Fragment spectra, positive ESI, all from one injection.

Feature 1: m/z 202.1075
55.0549 ; intensité 14 "C4H7+"
59.0498 ; intensité 15 "C3H7O+"
60.0451 ; intensité 22 "C2H6NO+"
75.0445 ; intensité 43 "C3H7O2+"
82.0655 ; intensité 20 "C5H8N+"
83.0499 ; intensité 52 "C5H7O+"
84.0449 ; intensité 73 "C4H6NO+"
86.0604 ; intensité 31 "C4H8NO+"
95.0606 ; intensité 55
98.0606 ; intensité 26 "C5H8NO+"
99.0446 ; intensité 20 "C5H7O2+"
100.0759 ; intensité 25 "C5H10NO+"
110.0603 ; intensité 83 "C6H8NO+ (C3H8O3 lost)"
111.0446 ; intensité 45 "C6H7O2+ (C3H9NO2 lost)"
111.0556 ; intensité 88
115.0755 ; intensité 15 "C6H11O2+ (C3H5NO2 lost)"
124.0756 ; intensité 32 "C7H10NO+ (C2H6O3 lost)"
126.0549 ; intensité 15 "C6H8NO2+ (C3H8O2 lost)"
128.0710 ; intensité 100 "C6H10NO2+ (C3H6O2 lost)"
140.0701 ; intensité 18 "C7H10NO2+ (C2H6O2 lost)"
142.0494 ; intensité 17 "C6H8NO3+ (C3H8O lost)"
142.0863 ; intensité 49 "C7H12NO2+ (C2H4O2 lost)"
152.0708 ; intensité 49 "C8H10NO2+ (CH6O2 lost)"
170.0810 ; intensité 20 "C8H12NO3+ (CH4O lost)"
174.0909 ; intensité 14
184.0752 ; intensité 28
184.0967 ; intensité 27 "C9H14NO3+ (H2O lost)"
202.1051 ; intensité 32
Assignment: The ion is C9H16NO4+. Confidence 1.00. Observed at 1.7 min.

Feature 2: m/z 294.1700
74.0970 ; intensité 2 "C4H12N+"
84.0814 ; intensité 2 "C5H10N+"
96.0818 ; intensité 1 "C6H10N+"
107.0862 ; intensité 2 "C8H11+"
124.0759 ; intensité 2 "C7H10NO+"
134.0969 ; intensité 3 "C9H12N+"
148.0754 ; intensité 2 "C9H10NO+"
148.1118 ; intensité 2 "C10H14N+"
160.0762 ; intensité 1 "C10H10NO+"
162.0911 ; intensité 2 "C10H12NO+"
176.1068 ; intensité 2 "C11H14NO+"
178.0866 ; intensité 2 "C10H12NO2+"
178.1597 ; intensité 2 "C12H20N+"
194.1179 ; intensité 2 "C11H16NO2+"
204.1035 ; intensité 2
206.1192 ; intensité 2
208.1333 ; intensité 2 "C12H18NO2+ (C4H6O2 lost)"
220.1325 ; intensité 2
230.1536 ; intensité 3 "C15H20NO+ (CH2O2 + H2O lost)"
234.1498 ; intensité 3 "C14H20NO2+ (C2H4O2 lost)"
248.0933 ; intensité 2
248.1649 ; intensité 3 "C15H22NO2+ (CH2O2 lost)"
262.1132 ; intensité 2
276.0902 ; intensité 2
276.1243 ; intensité 3
276.1600 ; intensité 4 "C16H22NO3+ (H2O lost)"
276.1953 ; intensité 2
294.1702 ; intensité 100 "C16H24NO4+ (precursor)"
Assignment: The ion is C16H24NO4+. Confidence 0.98. Observed at 1.7 min.

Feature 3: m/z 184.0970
81.0704 ; intensité 8 "C6H9+"
82.0658 ; intensité 9 "C5H8N+"
84.0810 ; intensité 8 "C5H10N+"
93.0707 ; intensité 5 "C7H9+ (C2H5NO3 lost)"
96.0451 ; intensité 7 "C5H6NO+ (C4H8O2 lost)"
96.0813 ; intensité 8 "C6H10N+ (C3H4O3 lost)"
97.0653 ; intensité 6 "C6H9O+ (C3H5NO2 lost)"
98.0605 ; intensité 100 "C5H8NO+ (C4H6O2 lost)"
100.0760 ; intensité 6 "C5H10NO+ (C4H4O2 lost)"
107.0863 ; intensité 5 "C8H11+ (CH3NO3 lost)"
110.0603 ; intensité 21 "C6H8NO+ (C3H6O2 lost)"
110.0680 ; intensité 5
111.0807 ; intensité 4 "C7H11O+ (C2H3NO2 lost)"
116.0709 ; intensité 68 "C5H10NO2+ (C4H4O lost)"
124.0759 ; intensité 41 "C7H10NO+ (C2H4O2 lost)"
124.1118 ; intensité 8
125.0598 ; intensité 13 "C7H9O2+ (C2H5NO lost)"
128.1432 ; intensité 8
138.0913 ; intensité 13 "C8H12NO+ (CH2O2 lost)"
139.0758 ; intensité 5 "C8H11O2+ (CH3NO lost)"
139.9812 ; intensité 4
142.0499 ; intensité 6 "C6H8NO3+ (C3H6 lost)"
142.0864 ; intensité 14 "C7H12NO2+ (C2H2O lost)"
152.0706 ; intensité 22 "C8H10NO2+ (CH4O lost)"
155.9774 ; intensité 5
166.0864 ; intensité 17 "C9H12NO2+ (H2O lost)"
166.1595 ; intensité 9
184.0967 ; intensité 89 "C9H14NO3+ (precursor)"
Assignment: The ion is C9H14NO3+. Confidence 1.00. Observed at 2.0 min.

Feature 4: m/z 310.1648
72.0815 ; intensité 7 "C4H10N+"
74.0971 ; intensité 9 "C4H12N+"
88.0398 ; intensité 51 "C3H6NO2+"
105.0709 ; intensité 6 "C8H9+"
111.0808 ; intensité 6 "C7H11O+"
132.0809 ; intensité 6 "C9H10N+"
149.0965 ; intensité 6 "C10H13O+"
160.0762 ; intensité 9 "C10H10NO+"
165.0905 ; intensité 13 "C10H13O2+"
176.1070 ; intensité 5 "C11H14NO+"
190.1232 ; intensité 10 "C12H16NO+"
192.1017 ; intensité 17 "C11H14NO2+"
208.1336 ; intensité 6 "C12H18NO2+"
218.0814 ; intensité 5
218.1179 ; intensité 9 "C13H16NO2+ (C3H8O3 lost)"
220.0995 ; intensité 6
232.0966 ; intensité 5 "C13H14NO3+ (C3H10O2 lost)"
232.1341 ; intensité 6 "C14H18NO2+ (C2H6O3 lost)"
246.1134 ; intensité 9 "C14H16NO3+ (C2H8O2 lost)"
250.1447 ; intensité 22 "C14H20NO3+ (C2H4O2 lost)"
252.1243 ; intensité 10 "C13H18NO4+ (C3H6O lost)"
264.0880 ; intensité 6
264.1231 ; intensité 7 "C14H18NO4+ (C2H6O lost)"
268.1542 ; intensité 6 "C14H22NO4+ (C2H2O lost)"
274.1069 ; intensité 6
292.1197 ; intensité 18
292.1925 ; intensité 5
310.1646 ; intensité 100 "C16H24NO5+ (precursor)"
Assignment: The ion is C16H24NO5+. Confidence 1.00. Observed at 2.0 min.

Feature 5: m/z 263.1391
105.0700 ; intensité 2 "C8H9+"
116.0707 ; intensité 3 "C5H10NO2+"
119.0855 ; intensité 2 "C9H11+"
120.0809 ; intensité 4 "C8H10N+"
133.1016 ; intensité 2 "C10H13+"
143.0859 ; intensité 2 "C11H11+"
145.1012 ; intensité 2 "C11H13+"
147.0805 ; intensité 2 "C10H11O+"
157.1010 ; intensité 1
161.0963 ; intensité 2
171.0799 ; intensité 1
171.1172 ; intensité 2
175.0742 ; intensité 2
189.0543 ; intensité 2
201.1036 ; intensité 1
202.1096 ; intensité 2
203.0829 ; intensité 2 "C11H11N2O2+ (C3H8O lost)"
203.1193 ; intensité 7 "C12H15N2O+ (C2H4O2 lost)"
217.0982 ; intensité 2 "C12H13N2O2+ (C2H6O lost)"
217.1354 ; intensité 6
220.9363 ; intensité 2
230.1051 ; intensité 2
231.1131 ; intensité 22 "C13H15N2O2+ (CH4O lost)"
235.1070 ; intensité 3
245.0923 ; intensité 5
245.1286 ; intensité 40 "C14H17N2O2+ (H2O lost)"
246.1114 ; intensité 1
263.1388 ; intensité 100 "C14H19N2O3+ (precursor)"
Assignment: The ion is C14H19N2O3+. Confidence 0.99. Observed at 2.0 min.

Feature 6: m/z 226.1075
81.0702 ; intensité 10 "C6H9+"
84.0815 ; intensité 34 "C5H10N+"
87.0446 ; intensité 7 "C4H7O2+"
93.0699 ; intensité 13 "C7H9+"
122.0963 ; intensité 13 "C8H12N+"
124.0752 ; intensité 17 "C7H10NO+"
126.0910 ; intensité 9 "C7H12NO+"
134.0599 ; intensité 8 "C8H8NO+ (C3H8O3 lost)"
137.0593 ; intensité 7 "C8H9O2+ (C3H7NO2 lost)"
138.0912 ; intensité 15 "C8H12NO+ (C3H4O3 lost)"
138.1271 ; intensité 7 "C9H16N+ (C2O4 lost)"
152.0697 ; intensité 15
152.1068 ; intensité 69 "C9H14NO+ (C2H2O3 lost)"
154.1225 ; intensité 7 "C9H16NO+ (C2O3 lost)"
156.1023 ; intensité 13 "C8H14NO2+ (C3H2O2 lost)"
162.0907 ; intensité 9
166.0854 ; intensité 15
166.1222 ; intensité 11
166.1586 ; intensité 13
180.0646 ; intensité 10
180.1014 ; intensité 42 "C10H14NO2+ (CH2O2 lost)"
194.0811 ; intensité 10 "C10H12NO3+ (CH4O lost)"
198.1130 ; intensité 28 "C10H16NO3+ (CO lost)"
198.1314 ; intensité 7
208.0594 ; intensité 21
208.0970 ; intensité 18 "C11H14NO3+ (H2O lost)"
208.1673 ; intensité 10
226.1069 ; intensité 100 "C11H16NO4+ (precursor)"
Assignment: The ion is C11H16NO4+. Confidence 1.00. Observed at 2.0 min.

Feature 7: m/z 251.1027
91.0547 ; intensité 3
105.0704 ; intensité 4
117.0699 ; intensité 3
119.0858 ; intensité 5 "C9H11+"
121.1019 ; intensité 3
133.0652 ; intensité 3
135.0809 ; intensité 5 "C9H11O+"
145.0649 ; intensité 4
145.1011 ; intensité 5 "C11H13+"
149.0598 ; intensité 5 "C9H9O2+"
159.0808 ; intensité 5 "C11H11O+ (CH4N2O3 lost)"
163.0756 ; intensité 5 "C10H11O2+ (C2H4N2O2 lost)"
177.0914 ; intensité 4 "C11H13O2+ (CH2N2O2 lost)"
186.0430 ; intensité 3
187.0508 ; intensité 3
187.0742 ; intensité 3
204.0531 ; intensité 16 "C10H8N2O3+•"
205.0613 ; intensité 9 "C10H9N2O3+ (C2H6O lost)"
205.0840 ; intensité 3
206.1180 ; intensité 3
215.0819 ; intensité 51 "C12H11N2O2+ (2 H2O lost)"
215.1054 ; intensité 3
219.0781 ; intensité 3
219.1145 ; intensité 7
233.0075 ; intensité 3
233.0924 ; intensité 100 "C12H13N2O3+ (H2O lost)"
233.1294 ; intensité 8
251.1030 ; intensité 76 "C12H15N2O4+ (precursor)"
Assignment: The ion is C12H15N2O4+. Confidence 0.98. Observed at 2.0 min.

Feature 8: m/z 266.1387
72.0813 ; intensité 5 "C4H10N+"
74.0971 ; intensité 5 "C4H12N+"
110.0600 ; intensité 5 "C6H8NO+"
147.0805 ; intensité 6 "C10H11O+"
150.0915 ; intensité 5 "C9H12NO+"
160.0755 ; intensité 5 "C10H10NO+"
164.0700 ; intensité 6 "C9H10NO2+"
166.0857 ; intensité 6 "C9H12NO2+"
174.0911 ; intensité 10 "C11H12NO+ (C3H8O3 lost)"
176.1060 ; intensité 6
178.0857 ; intensité 10 "C10H12NO2+ (C4H8O2 lost)"
188.1066 ; intensité 7 "C12H14NO+ (C2H6O3 lost)"
192.1011 ; intensité 8
202.0861 ; intensité 9 "C12H12NO2+ (C2H8O2 lost)"
202.1221 ; intensité 8
204.1022 ; intensité 5 "C12H14NO2+ (C2H6O2 lost)"
206.0812 ; intensité 13 "C11H12NO3+ (C3H8O lost)"
206.1188 ; intensité 11 "C12H16NO2+ (C2H4O2 lost)"
216.1011 ; intensité 5
220.0966 ; intensité 11 "C12H14NO3+ (C2H6O lost)"
220.1335 ; intensité 12 "C13H18NO2+ (CH2O2 lost)"
234.0755 ; intensité 11
234.1123 ; intensité 8 "C13H16NO3+ (CH4O lost)"
248.0604 ; intensité 5
248.0918 ; intensité 13
248.1291 ; intensité 30 "C14H18NO3+ (H2O lost)"
252.0855 ; intensité 9
266.1391 ; intensité 100 "C14H20NO4+ (precursor)"
Assignment: The ion is C14H20NO4+. Confidence 0.99. Observed at 2.1 min.

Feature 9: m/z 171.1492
55.0549 ; intensité 10 "C4H7+"
67.0549 ; intensité 4
69.0705 ; intensité 6 "C5H9+"
72.0450 ; intensité 78 "C3H6NO+ (C6H13N lost)"
79.0547 ; intensité 8 "C6H7+ (C3H12N2O lost)"
81.0705 ; intensité 4
83.0496 ; intensité 9 "C5H7O+ (C4H12N2 lost)"
83.0861 ; intensité 25 "C6H11+ (C3H8N2O lost)"
85.0289 ; intensité 5
89.0715 ; intensité 100 "C3H9N2O+ (C6H10 lost)"
89.9406 ; intensité 5
97.0286 ; intensité 6
97.0651 ; intensité 10 "C6H9O+ (C3H10N2 lost)"
100.1121 ; intensité 5 "C6H14N+ (C3H5NO lost)"
107.0492 ; intensité 7
107.9505 ; intensité 5
111.0443 ; intensité 29
125.0598 ; intensité 14
130.9666 ; intensité 9
135.0438 ; intensité 4
139.0390 ; intensité 5
141.0123 ; intensité 5
143.0853 ; intensité 8
148.9769 ; intensité 16
153.0544 ; intensité 8
156.0930 ; intensité 8
159.0223 ; intensité 4
171.1492 ; intensité 81 "C9H19N2O+ (precursor)"
Assignment: C9H19N2O+; most likely C9H18N2O as [M+H]+. No structure assigned. Confidence 0.98. Observed at 2.1 min.
Chance of each structure for C9H18N2O [M+H]+: 3-Cyclohexyl-1,1-dimethylurea, CN(C)C(=O)NC1CCCCC1, p=0.13; none of these, p=0.87

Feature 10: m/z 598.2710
71.0725 ; intensité 3
74.0968 ; intensité 6 "C4H12N+"
82.0654 ; intensité 4 "C5H8N+"
97.0650 ; intensité 4 "C6H9O+"
110.0601 ; intensité 13 "C6H8NO+"
117.9378 ; intensité 3
124.0759 ; intensité 36 "C7H10NO+"
125.0598 ; intensité 30 "C7H9O2+"
142.0865 ; intensité 57 "C7H12NO2+"
166.0864 ; intensité 5 "C9H12NO2+"
184.0968 ; intensité 100 "C9H14NO3+"
216.1230 ; intensité 9 "C10H18NO4+"
Assignment: Ion formula probably C25H44NO15+. Confidence 0.54. Observed at 2.2 min.

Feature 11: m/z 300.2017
74.0970 ; intensité 4
87.0447 ; intensité 3
89.0602 ; intensité 100 "C4H9O2+ (piece *CCOCCO)"
100.1126 ; intensité 2
133.0860 ; intensité 42 "C6H13O3+ (piece *CCOCCOCCO)"
177.1123 ; intensité 10
227.1761 ; intensité 2
283.1748 ; intensité 11 "C12H27O7+ (NH3 lost)"
300.1977 ; intensité 4
Assignment: C12H26O7, seen as [M+NH4]+; assigned to Hexaethylene glycol, OCCOCCOCCOCCOCCOCCO. Class: Organooxygen compounds. Confidence 0.93. Observed at 2.2 min.
Chance of each structure for C12H26O7 [M+NH4]+: Hexaethylene glycol, OCCOCCOCCOCCOCCOCCO, p=0.93; none of these, p=0.07

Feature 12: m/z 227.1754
55.0549 ; intensité 5 "C4H7+"
83.0861 ; intensité 7 "C6H11+"
100.1124 ; intensité 100 "C6H14N+"
167.0697 ; intensité 2
209.1648 ; intensité 16 "C12H21N2O+ (H2O lost)"
227.1756 ; intensité 19 "C12H23N2O2+ (precursor)"
Assignment: The ion is C12H23N2O2+. Confidence 1.00. Observed at 2.2 min.

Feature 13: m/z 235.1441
105.0699 ; intensité 2
119.0857 ; intensité 2
146.0836 ; intensité 4
147.0800 ; intensité 3
161.0959 ; intensité 2
175.0755 ; intensité 2
175.1235 ; intensité 7 "C11H15N2+ (C2H4O2 lost)"
188.0945 ; intensité 5
189.0906 ; intensité 2
203.1178 ; intensité 100 "C12H15N2O+ (CH4O lost)"
217.0995 ; intensité 4
217.1352 ; intensité 3
235.1447 ; intensité 33 "C13H19N2O2+ (precursor)"
Assignment: The ion is C13H19N2O2+. Confidence 1.00. Observed at 2.2 min.

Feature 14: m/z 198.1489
82.0657 ; intensité 3
86.0356 ; intensité 2
107.0859 ; intensité 3
124.1123 ; intensité 100 "C8H14N+ (C3H6O2 lost)"
156.0882 ; intensité 9
166.0863 ; intensité 3
198.1492 ; intensité 26 "C11H20NO2+ (precursor)"
Assignment: The ion is C11H20NO2+. Confidence 0.95. Observed at 2.3 min.

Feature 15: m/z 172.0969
70.0658 ; intensité 100 "C4H8N+"
72.0449 ; intensité 2
89.0712 ; intensité 3
89.9405 ; intensité 6
96.0449 ; intensité 5 "C5H6NO+ (C3H8O2 lost)"
98.0601 ; intensité 3
107.9508 ; intensité 5
112.0760 ; intensité 95 "C6H10NO+ (C2H4O2 lost)"
113.0599 ; intensité 2
125.9612 ; intensité 6
126.0914 ; intensité 5 "C7H12NO+ (CH2O2 lost)"
130.0864 ; intensité 21 "C6H12NO2+ (C2H2O lost)"
130.9666 ; intensité 9
140.0706 ; intensité 12 "C7H10NO2+ (CH4O lost)"
148.9770 ; intensité 26
154.0861 ; intensité 2
172.0963 ; intensité 8 "C8H14NO3+ (precursor)"
Assignment: C8H14NO3+; most likely C8H13NO3 as [M+H]+. No structure assigned. Confidence 0.75. Observed at 2.3 min.

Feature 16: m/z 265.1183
105.0702 ; intensité 5 "C8H9+"
119.0858 ; intensité 5 "C9H11+"
121.0650 ; intensité 5 "C8H9O+"
131.0856 ; intensité 5 "C10H11+"
145.1013 ; intensité 4 "C11H13+"
147.0805 ; intensité 5 "C10H11O+"
149.0598 ; intensité 5 "C9H9O2+"
159.0805 ; intensité 7 "C11H11O+"
159.1162 ; intensité 4 "C12H15+"
163.0749 ; intensité 5 "C10H11O2+"
173.0958 ; intensité 6 "C12H13O+ (CH4N2O3 lost)"
175.0752 ; intensité 5 "C11H11O2+ (C2H6N2O2 lost)"
176.1069 ; intensité 6 "C11H14NO+ (C2H3NO3 lost)"
177.0542 ; intensité 6 "C10H9O3+ (C3H8N2O lost)"
177.0908 ; intensité 6 "C11H13O2+ (C2H4N2O2 lost)"
203.1184 ; intensité 5 "C12H15N2O+ (CH2O3 lost)"
204.1024 ; intensité 4 "C12H14NO2+ (CH3NO2 lost)"
205.0979 ; intensité 7 "C11H13N2O2+ (C2H4O2 lost)"
216.0293 ; intensité 6
219.1116 ; intensité 6
233.0927 ; intensité 6 "C12H13N2O3+ (CH4O lost)"
233.1281 ; intensité 6
233.1647 ; intensité 4
237.1242 ; intensité 9 "C12H17N2O3+ (CO lost)"
247.1074 ; intensité 38 "C13H15N2O3+ (H2O lost)"
247.1437 ; intensité 14
248.0921 ; intensité 5 "C13H14NO4+ (NH3 lost)"
265.1181 ; intensité 100 "C13H17N2O4+ (precursor)"
Assignment: The ion is C13H17N2O4+. Confidence 0.97. Observed at 2.3 min.

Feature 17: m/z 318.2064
69.0341 ; intensité 1 "C4H5O+"
72.0812 ; intensité 1 "C4H10N+"
74.0969 ; intensité 6 "C4H12N+"
93.0707 ; intensité 1 "C7H9+"
94.0655 ; intensité 1 "C6H8N+"
99.0444 ; intensité 2 "C5H7O2+"
111.9752 ; intensité 1
122.0602 ; intensité 1 "C7H8NO+"
143.0851 ; intensité 1 "C11H11+"
157.1018 ; intensité 1 "C12H13+"
174.1273 ; intensité 2 "C12H16N+"
183.0145 ; intensité 1
192.1383 ; intensité 26 "C12H18NO+"
219.2299 ; intensité 3
244.1412 ; intensité 1
244.1706 ; intensité 1 "C16H22NO+ (C3H6O2 lost)"
258.1496 ; intensité 2 "C16H20NO2+ (C3H8O lost)"
272.0970 ; intensité 2
272.1335 ; intensité 2
272.1667 ; intensité 2
286.1481 ; intensité 2
300.1275 ; intensité 2
300.1948 ; intensité 3
318.2068 ; intensité 100 "C19H28NO3+ (precursor)"
Assignment: The ion is C19H28NO3+. Confidence 0.93. Observed at 2.3 min.

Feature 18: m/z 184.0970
67.0550 ; intensité 4 "C5H7+"
69.0704 ; intensité 6 "C5H9+"
93.0704 ; intensité 8 "C7H9+ (C2H5NO3 lost)"
95.0860 ; intensité 18 "C7H11+ (C2H3NO3 lost)"
96.0811 ; intensité 7 "C6H10N+ (C3H4O3 lost)"
97.0651 ; intensité 5 "C6H9O+ (C3H5NO2 lost)"
105.0706 ; intensité 5 "C8H9+ (CH5NO3 lost)"
110.0605 ; intensité 11 "C6H8NO+ (C3H6O2 lost)"
110.0972 ; intensité 15 "C7H12N+ (C2H2O3 lost)"
120.0807 ; intensité 19 "C8H10N+ (CH2O2 + H2O lost)"
121.0650 ; intensité 8 "C8H9O+ (CH5NO2 lost)"
123.0806 ; intensité 15 "C8H11O+ (CH3NO2 lost)"
124.0394 ; intensité 6 "C6H6NO2+ (C3H8O lost)"
124.0759 ; intensité 100 "C7H10NO+ (C2H4O2 lost)"
125.0601 ; intensité 9 "C7H9O2+ (C2H5NO lost)"
125.0795 ; intensité 5
128.1434 ; intensité 5
138.0544 ; intensité 5 "C7H8NO2+ (C2H6O lost)"
138.0914 ; intensité 77 "C8H12NO+ (CH2O2 lost)"
139.0752 ; intensité 8 "C8H11O2+ (CH3NO lost)"
142.0863 ; intensité 11 "C7H12NO2+ (C2H2O lost)"
148.0762 ; intensité 9 "C9H10NO+ (2 H2O lost)"
149.0596 ; intensité 4 "C9H9O2+ (H2O + NH3 lost)"
152.0710 ; intensité 5 "C8H10NO2+ (CH4O lost)"
166.0862 ; intensité 67 "C9H12NO2+ (H2O lost)"
166.1224 ; intensité 4
166.1593 ; intensité 4
184.0970 ; intensité 77 "C9H14NO3+ (precursor)"
Assignment: The ion is C9H14NO3+. Confidence 1.00. Observed at 2.3 min.

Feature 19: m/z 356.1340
57.0706 ; intensité 7 "C4H9+"
69.0705 ; intensité 6 "C5H9+"
70.0658 ; intensité 8 "C4H8N+"
74.0970 ; intensité 100 "C4H12N+"
84.0813 ; intensité 9 "C5H10N+"
85.0279 ; intensité 6 "C4H5O2+"
91.0571 ; intensité 5
99.0447 ; intensité 8 "C5H7O2+"
109.0647 ; intensité 6 "C7H9O+"
112.0759 ; intensité 6 "C6H10NO+"
120.9255 ; intensité 6
122.0605 ; intensité 7 "C7H8NO+"
137.0599 ; intensité 9 "C8H9O2+"
138.0916 ; intensité 6 "C8H12NO+"
159.0795 ; intensité 8
205.0859 ; intensité 8 "C12H13O3+"
218.0801 ; intensité 7
232.0950 ; intensité 7
236.0902 ; intensité 6
250.1087 ; intensité 6 "C13H16NO4+"
274.1119 ; intensité 7
292.1185 ; intensité 19 "C15H18NO5+ (CH2O2 + H2O lost)"
303.0845 ; intensité 6
320.1145 ; intensité 7 "C16H18NO6+ (2 H2O lost)"
324.1060 ; intensité 7
338.0811 ; intensité 6
338.1218 ; intensité 8
Assignment: Ion formula probably C16H22NO8+. Confidence 0.81. Observed at 2.3 min.

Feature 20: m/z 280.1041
85.0289 ; intensité 5 "C4H5O2+"
113.0235 ; intensité 12 "C5H5O3+"
136.0619 ; intensité 32 "C5H6N5+"
145.0500 ; intensité 3
160.0623 ; intensité 3
174.0902 ; intensité 3
176.1074 ; intensité 3
180.1019 ; intensité 2
188.0566 ; intensité 100 "C8H6N5O+ (C3H8O3 lost)"
202.0858 ; intensité 4
202.1228 ; intensité 3
206.0667 ; intensité 16
206.1166 ; intensité 3
216.1007 ; intensité 2
218.0820 ; intensité 2
219.0190 ; intensité 4
220.0589 ; intensité 3
220.0816 ; intensité 34
220.1340 ; intensité 5
230.0807 ; intensité 4
234.1134 ; intensité 5
248.0801 ; intensité 6
248.1293 ; intensité 3
262.0751 ; intensité 3
262.1082 ; intensité 11
262.1439 ; intensité 10
262.1796 ; intensité 4
280.1067 ; intensité 33 "C11H14N5O4+ (precursor)"
Assignment: C11H14N5O4+; most likely C11H13N5O4 as [M+H]+. No structure assigned. Confidence 0.95. Observed at 2.4 min.
Chance of each structure for C11H13N5O4 [M+H]+: COC(=O)CC(Nc1ncnc2nc[nH]c12)C(=O)OC (in silico), p=0.17; none of these, p=0.83

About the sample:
Source given for the study: environmental samples
MS platform: Q Exactive HF
Preparation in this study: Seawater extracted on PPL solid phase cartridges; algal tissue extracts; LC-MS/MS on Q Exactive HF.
Material: seawater dissolved organic matter
Setting: kelp forest site 1
Water position: Mid_water
Extract: PPL solid phase extraction
Data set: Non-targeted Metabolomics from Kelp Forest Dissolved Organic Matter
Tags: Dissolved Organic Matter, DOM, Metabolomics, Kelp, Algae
